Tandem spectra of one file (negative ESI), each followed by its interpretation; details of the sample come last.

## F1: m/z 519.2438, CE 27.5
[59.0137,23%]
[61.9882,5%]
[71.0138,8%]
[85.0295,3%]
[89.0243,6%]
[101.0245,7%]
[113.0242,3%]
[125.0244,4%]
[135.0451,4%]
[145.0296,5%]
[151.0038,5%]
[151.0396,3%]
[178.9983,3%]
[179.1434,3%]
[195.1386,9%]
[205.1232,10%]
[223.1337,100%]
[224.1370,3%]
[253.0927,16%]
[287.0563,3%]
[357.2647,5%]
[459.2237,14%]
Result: Ion formula C24H39O12-; adduct and structure open. Estimated probability 0.98.
Peaks: 59.0137 C2H3O2-; 71.0138 C3H3O2-; 89.0243 C3H5O3-; 101.0245 C4H5O3-; 125.0244 C6H5O3-; 145.0296 C9H5O2-; 195.1386 C12H19O2-; 205.1232 C13H17O2-; 223.1337 C13H19O3-; 253.0927 C9H17O8-; 357.2647 C20H37O5-; 459.2237 C22H35O10-

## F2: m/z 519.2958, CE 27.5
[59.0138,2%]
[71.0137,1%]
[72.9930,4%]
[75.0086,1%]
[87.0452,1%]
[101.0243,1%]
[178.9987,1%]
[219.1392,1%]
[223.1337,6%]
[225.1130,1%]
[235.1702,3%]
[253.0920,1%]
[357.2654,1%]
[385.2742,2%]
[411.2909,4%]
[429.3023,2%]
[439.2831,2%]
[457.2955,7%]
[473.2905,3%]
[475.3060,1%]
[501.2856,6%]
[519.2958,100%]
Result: Ion formula C29H43O8-; adduct and structure open. Estimated probability 0.99.
Peaks: 59.0138 C2H3O2-; 71.0137 C3H3O2-; 72.9930 C2HO3-; 75.0086 C2H3O3-; 87.0452 C4H7O2-; 101.0243 C4H5O3-; 219.1392 C14H19O2-; 223.1337 C13H19O3-; 225.1130 C12H17O4-; 235.1702 C15H23O2-; 357.2654 C20H37O5-; 385.2742 C25H37O3-; 411.2909 C27H39O3-; 429.3023 C27H41O4-; 457.2955 C28H41O5-; 473.2905 C28H41O6-; 475.3060 C28H43O6-; 501.2856 C29H41O7-; 519.2958 C29H43O8- precursor

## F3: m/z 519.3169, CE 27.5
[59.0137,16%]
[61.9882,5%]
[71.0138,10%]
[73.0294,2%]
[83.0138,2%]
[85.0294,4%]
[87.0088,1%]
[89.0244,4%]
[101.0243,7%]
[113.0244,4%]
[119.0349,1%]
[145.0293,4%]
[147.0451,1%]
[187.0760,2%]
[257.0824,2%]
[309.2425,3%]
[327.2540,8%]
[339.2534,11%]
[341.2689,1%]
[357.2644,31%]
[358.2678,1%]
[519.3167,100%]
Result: Ion formula C26H47O10-; adduct and structure open. Estimated probability 1.00.
Peaks: 59.0137 C2H3O2-; 71.0138 C3H3O2-; 73.0294 C3H5O2-; 83.0138 C4H3O2-; 85.0294 C4H5O2-; 89.0244 C3H5O3-; 101.0243 C4H5O3-; 113.0244 C5H5O3-; 119.0349 C4H7O4-; 145.0293 C9H5O2-; 147.0451 C9H7O2-; 187.0760 C12H11O2-; 257.0824 C15H13O4-; 327.2540 C19H35O4-; 339.2534 C20H35O4-; 341.2689 C20H37O4-; 357.2644 C20H37O5-; 519.3167 C26H47O10- precursor

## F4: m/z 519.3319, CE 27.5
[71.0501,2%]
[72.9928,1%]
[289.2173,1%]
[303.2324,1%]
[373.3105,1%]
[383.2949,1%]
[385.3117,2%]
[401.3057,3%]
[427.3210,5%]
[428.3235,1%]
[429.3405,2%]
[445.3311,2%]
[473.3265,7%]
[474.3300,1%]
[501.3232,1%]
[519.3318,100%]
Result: Tentative composition C30H47O7-. Estimated probability 0.90.
Peaks: 71.0501 C4H7O-; 72.9928 C2HO3-; 289.2173 C19H29O2-; 303.2324 C20H31O2-; 373.3105 C25H41O2-; 383.2949 C26H39O2-; 385.3117 C26H41O2-; 401.3057 C26H41O3-; 427.3210 C28H43O3-; 445.3311 C28H45O4-; 473.3265 C29H45O5-; 501.3232 C30H45O6-; 519.3318 C30H47O7- precursor

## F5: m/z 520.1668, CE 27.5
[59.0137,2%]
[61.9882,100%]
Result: Level 4: C21H30NO14-.

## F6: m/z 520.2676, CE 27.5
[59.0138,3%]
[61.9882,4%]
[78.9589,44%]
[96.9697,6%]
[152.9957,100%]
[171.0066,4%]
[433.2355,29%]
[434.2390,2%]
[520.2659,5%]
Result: C24H43NO9P-; most likely C24H44NO9P as [M-H]-. No structure assigned. Likely class: Glycerophospholipids. Estimated probability 1.00.
Peaks: 78.9589 O3P-; 96.9697 H2O4P-; 152.9957 C3H6O5P-; 433.2355 C21H38O7P-; 520.2659 C24H43NO9P- precursor

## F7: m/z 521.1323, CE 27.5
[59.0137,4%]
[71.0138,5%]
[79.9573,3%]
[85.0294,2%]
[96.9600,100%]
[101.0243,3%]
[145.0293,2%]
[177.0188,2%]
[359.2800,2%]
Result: C21H29O13S-; most likely C21H30O13S as [M-H]-. No structure assigned. Estimated probability 0.93.
Peaks: 59.0137 C2H3O2-; 71.0138 C3H3O2-; 96.9600 HO4S-

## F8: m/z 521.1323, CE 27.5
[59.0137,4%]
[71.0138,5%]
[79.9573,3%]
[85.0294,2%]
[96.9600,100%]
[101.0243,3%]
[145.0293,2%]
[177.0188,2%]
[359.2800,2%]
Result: C21H29O13S-; most likely C21H30O13S as [M-H]-. No structure assigned. Estimated probability 0.93.
Peaks: 59.0137 C2H3O2-; 71.0138 C3H3O2-; 96.9600 HO4S-

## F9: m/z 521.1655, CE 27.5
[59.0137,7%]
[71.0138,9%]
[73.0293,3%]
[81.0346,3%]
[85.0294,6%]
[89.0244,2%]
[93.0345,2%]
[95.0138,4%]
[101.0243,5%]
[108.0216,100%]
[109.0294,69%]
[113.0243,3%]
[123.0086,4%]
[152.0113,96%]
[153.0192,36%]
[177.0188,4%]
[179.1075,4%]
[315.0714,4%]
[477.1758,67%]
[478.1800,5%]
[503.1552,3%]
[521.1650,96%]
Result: C25H29O12-; most likely C25H30O12 as [M-H]-. No structure assigned. Estimated probability 0.98.
Peaks: 59.0137 C2H3O2-; 71.0138 C3H3O2-; 85.0294 C4H5O2-; 95.0138 C5H3O2-; 101.0243 C4H5O3-; 108.0216 C6H4O2-•; 109.0294 C6H5O2-; 152.0113 C7H4O4-•; 153.0192 C7H5O4-; 477.1758 C24H29O10-; 521.1650 C25H29O12- precursor

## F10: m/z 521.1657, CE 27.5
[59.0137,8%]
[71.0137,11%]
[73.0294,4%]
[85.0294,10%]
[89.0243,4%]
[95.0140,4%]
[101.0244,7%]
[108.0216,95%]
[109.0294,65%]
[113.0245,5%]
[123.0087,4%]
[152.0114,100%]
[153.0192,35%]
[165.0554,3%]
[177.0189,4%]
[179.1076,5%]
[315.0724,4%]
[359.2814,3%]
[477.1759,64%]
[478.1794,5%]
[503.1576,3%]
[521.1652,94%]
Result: C25H29O12-; most likely C25H30O12 as [M-H]-. No structure assigned. Estimated probability 0.98.
Peaks: 59.0137 C2H3O2-; 71.0137 C3H3O2-; 85.0294 C4H5O2-; 95.0140 C5H3O2-; 101.0244 C4H5O3-; 108.0216 C6H4O2-•; 109.0294 C6H5O2-; 113.0245 C5H5O3-; 152.0114 C7H4O4-•; 153.0192 C7H5O4-; 179.1076 C11H15O2-; 477.1759 C24H29O10-; 521.1652 C25H29O12- precursor

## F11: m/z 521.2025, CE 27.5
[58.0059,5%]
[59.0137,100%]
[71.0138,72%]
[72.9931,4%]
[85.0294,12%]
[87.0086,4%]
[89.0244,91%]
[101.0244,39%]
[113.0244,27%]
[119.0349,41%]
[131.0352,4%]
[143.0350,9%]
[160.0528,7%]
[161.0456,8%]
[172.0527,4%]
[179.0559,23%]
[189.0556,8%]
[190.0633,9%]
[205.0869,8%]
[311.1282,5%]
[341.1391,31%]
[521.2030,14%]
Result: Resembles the [M-H]- spectrum of 2-(4-Methoxyphenyl)ethyl 6-O-alpha-L-arabinopyranosyl-beta-D-glucopyranoside (COc1ccc(CCOC2OC(COC3OCC(O)C(O)C3O)C(O)C(O)C2O)cc1, m/z 445.1715); the precursor differs by +C6H4. That gives C26H34O11 ([M-H]-). Treat the relationship as a lead only. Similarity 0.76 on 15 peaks.
Peaks: 59.0137 C2H3O2-; 71.0138 C3H3O2-; 72.9931 C2HO3-; 85.0294 C4H5O2-; 87.0086 C3H3O3-; 89.0244 C3H5O3-; 101.0244 C4H5O3-; 113.0244 C5H5O3-; 119.0349 C4H7O4-; 131.0352 C5H7O4-; 143.0350 C6H7O4-; 189.0556 C11H9O3-; 521.2030 C26H33O11- precursor

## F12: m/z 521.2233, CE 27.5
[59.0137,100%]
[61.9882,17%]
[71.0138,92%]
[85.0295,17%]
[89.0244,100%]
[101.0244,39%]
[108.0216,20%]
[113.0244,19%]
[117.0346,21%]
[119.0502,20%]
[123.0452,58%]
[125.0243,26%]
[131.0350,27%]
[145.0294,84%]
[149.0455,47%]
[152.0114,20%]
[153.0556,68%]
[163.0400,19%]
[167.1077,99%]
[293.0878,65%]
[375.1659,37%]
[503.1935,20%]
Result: Ion formula C23H37O13-; adduct and structure open. Estimated probability 0.99.
Peaks: 59.0137 C2H3O2-; 71.0138 C3H3O2-; 85.0295 C4H5O2-; 89.0244 C3H5O3-; 101.0244 C4H5O3-; 108.0216 C6H4O2-•; 113.0244 C5H5O3-; 117.0346 C8H5O-; 119.0502 C8H7O-; 123.0452 C7H7O2-; 125.0243 C6H5O3-; 131.0350 C5H7O4-; 145.0294 C9H5O2-; 149.0455 C5H9O5-; 152.0114 C7H4O4-•; 153.0556 C8H9O3-; 163.0400 C9H7O3-; 167.1077 C10H15O2-; 293.0878 C11H17O9-; 375.1659 C17H27O9-

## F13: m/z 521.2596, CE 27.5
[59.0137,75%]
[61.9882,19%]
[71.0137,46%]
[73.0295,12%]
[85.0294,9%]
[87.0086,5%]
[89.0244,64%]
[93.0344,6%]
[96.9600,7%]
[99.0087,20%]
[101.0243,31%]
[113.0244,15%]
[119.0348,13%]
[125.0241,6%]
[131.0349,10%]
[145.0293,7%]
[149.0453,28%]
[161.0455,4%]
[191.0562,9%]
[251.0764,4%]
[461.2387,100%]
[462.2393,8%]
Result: Ion formula C24H41O12-; adduct and structure open. Estimated probability 1.00.
Peaks: 59.0137 C2H3O2-; 71.0137 C3H3O2-; 73.0295 C3H5O2-; 85.0294 C4H5O2-; 87.0086 C3H3O3-; 89.0244 C3H5O3-; 93.0344 C6H5O-; 99.0087 C4H3O3-; 101.0243 C4H5O3-; 113.0244 C5H5O3-; 119.0348 C4H7O4-; 125.0241 C6H5O3-; 131.0349 C5H7O4-; 145.0293 C9H5O2-; 149.0453 C5H9O5-; 161.0455 C6H9O5-; 191.0562 C7H11O6-; 461.2387 C22H37O10-

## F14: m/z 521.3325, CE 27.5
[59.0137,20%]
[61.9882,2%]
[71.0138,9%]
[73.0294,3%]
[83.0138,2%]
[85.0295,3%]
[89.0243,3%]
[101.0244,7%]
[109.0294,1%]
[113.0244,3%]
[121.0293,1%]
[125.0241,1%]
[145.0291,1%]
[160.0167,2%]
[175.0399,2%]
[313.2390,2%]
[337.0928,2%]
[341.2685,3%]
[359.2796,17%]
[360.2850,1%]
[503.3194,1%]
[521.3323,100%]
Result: Ion formula C26H49O10-; adduct and structure open. Estimated probability 1.00.
Peaks: 59.0137 C2H3O2-; 71.0138 C3H3O2-; 73.0294 C3H5O2-; 83.0138 C4H3O2-; 85.0295 C4H5O2-; 89.0243 C3H5O3-; 101.0244 C4H5O3-; 109.0294 C6H5O2-; 113.0244 C5H5O3-; 121.0293 C7H5O2-; 125.0241 C6H5O3-; 145.0291 C9H5O2-; 175.0399 C10H7O3-; 313.2390 C18H33O4-; 359.2796 C20H39O5-; 521.3323 C26H49O10- precursor

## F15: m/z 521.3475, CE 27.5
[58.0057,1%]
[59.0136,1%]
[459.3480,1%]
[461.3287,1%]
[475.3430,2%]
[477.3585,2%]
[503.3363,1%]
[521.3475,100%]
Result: Ion formula C30H49O7-; adduct and structure open. Estimated probability 0.93.
Peaks: 59.0136 C2H3O2-; 459.3480 C29H47O4-; 461.3287 C28H45O5-; 475.3430 C29H47O5-; 477.3585 C29H49O5-; 521.3475 C30H49O7- precursor

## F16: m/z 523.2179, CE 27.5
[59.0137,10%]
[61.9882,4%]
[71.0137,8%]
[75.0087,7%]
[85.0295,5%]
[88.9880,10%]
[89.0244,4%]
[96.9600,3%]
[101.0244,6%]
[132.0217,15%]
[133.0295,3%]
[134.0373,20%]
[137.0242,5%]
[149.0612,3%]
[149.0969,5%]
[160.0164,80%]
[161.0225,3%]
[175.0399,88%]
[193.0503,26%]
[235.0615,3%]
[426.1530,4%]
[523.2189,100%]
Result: C26H35O11-; most likely C26H36O11 as [M-H]-. No structure assigned. Estimated probability 0.98.
Peaks: 59.0137 C2H3O2-; 71.0137 C3H3O2-; 75.0087 C2H3O3-; 85.0295 C4H5O2-; 88.9880 C2HO4-; 89.0244 C3H5O3-; 101.0244 C4H5O3-; 134.0373 C8H6O2-•; 137.0242 C7H5O3-; 149.0969 C10H13O-; 175.0399 C10H7O3-; 193.0503 C10H9O4-; 523.2189 C26H35O11- precursor

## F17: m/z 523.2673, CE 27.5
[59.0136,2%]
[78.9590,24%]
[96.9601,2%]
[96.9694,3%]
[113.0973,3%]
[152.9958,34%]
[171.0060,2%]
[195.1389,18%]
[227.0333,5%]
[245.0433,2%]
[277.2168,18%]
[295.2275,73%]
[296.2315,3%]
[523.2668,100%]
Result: C24H44O10P-; most likely C24H45O10P as [M-H]-. No structure assigned. Likely class: Glycerophospholipids. Estimated probability 0.99.
Peaks: 78.9590 O3P-; 152.9958 C3H6O5P-; 195.1389 C12H19O2-; 227.0333 C6H12O7P-; 277.2168 C18H29O2-; 295.2275 C18H31O3-; 523.2668 C24H44O10P- precursor

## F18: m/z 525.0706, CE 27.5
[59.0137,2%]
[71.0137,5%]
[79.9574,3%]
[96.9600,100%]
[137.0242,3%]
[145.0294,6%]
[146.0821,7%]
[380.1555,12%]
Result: No confident match or formula.

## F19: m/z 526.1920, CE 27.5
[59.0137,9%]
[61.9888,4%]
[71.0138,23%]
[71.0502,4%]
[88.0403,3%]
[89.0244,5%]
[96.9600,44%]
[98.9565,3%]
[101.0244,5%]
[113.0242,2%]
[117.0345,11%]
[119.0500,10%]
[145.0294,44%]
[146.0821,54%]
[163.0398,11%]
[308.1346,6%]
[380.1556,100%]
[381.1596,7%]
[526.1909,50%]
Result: Ion formula C24H32NO12-; adduct and structure open. Estimated probability 1.00.
Peaks: 59.0137 C2H3O2-; 71.0138 C3H3O2-; 89.0244 C3H5O3-; 101.0244 C4H5O3-; 117.0345 C8H5O-; 119.0500 C8H7O-; 145.0294 C9H5O2-; 146.0821 C6H12NO3-; 163.0398 C9H7O3-; 308.1346 C12H22NO8-; 380.1556 C15H26NO10-; 526.1909 C24H32NO12- precursor

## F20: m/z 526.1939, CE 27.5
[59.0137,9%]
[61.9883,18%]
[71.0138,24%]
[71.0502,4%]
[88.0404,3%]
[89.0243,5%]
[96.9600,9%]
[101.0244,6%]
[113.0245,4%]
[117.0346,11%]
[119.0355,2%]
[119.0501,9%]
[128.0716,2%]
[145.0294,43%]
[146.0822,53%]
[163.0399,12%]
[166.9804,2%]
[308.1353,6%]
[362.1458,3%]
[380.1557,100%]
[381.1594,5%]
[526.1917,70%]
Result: Ion formula C24H32NO12-; adduct and structure open. Estimated probability 1.00.
Peaks: 59.0137 C2H3O2-; 71.0138 C3H3O2-; 71.0502 C4H7O-; 89.0243 C3H5O3-; 101.0244 C4H5O3-; 117.0346 C8H5O-; 119.0501 C8H7O-; 145.0294 C9H5O2-; 146.0822 C6H12NO3-; 163.0399 C9H7O3-; 308.1353 C12H22NO8-; 380.1557 C15H26NO10-; 526.1917 C24H32NO12- precursor

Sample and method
Organism listed for the study: Salix chienii
Instrument: Q Exactive
Data set: Reference metabolome of Salix chienii, several tissues, redundant spectra removed
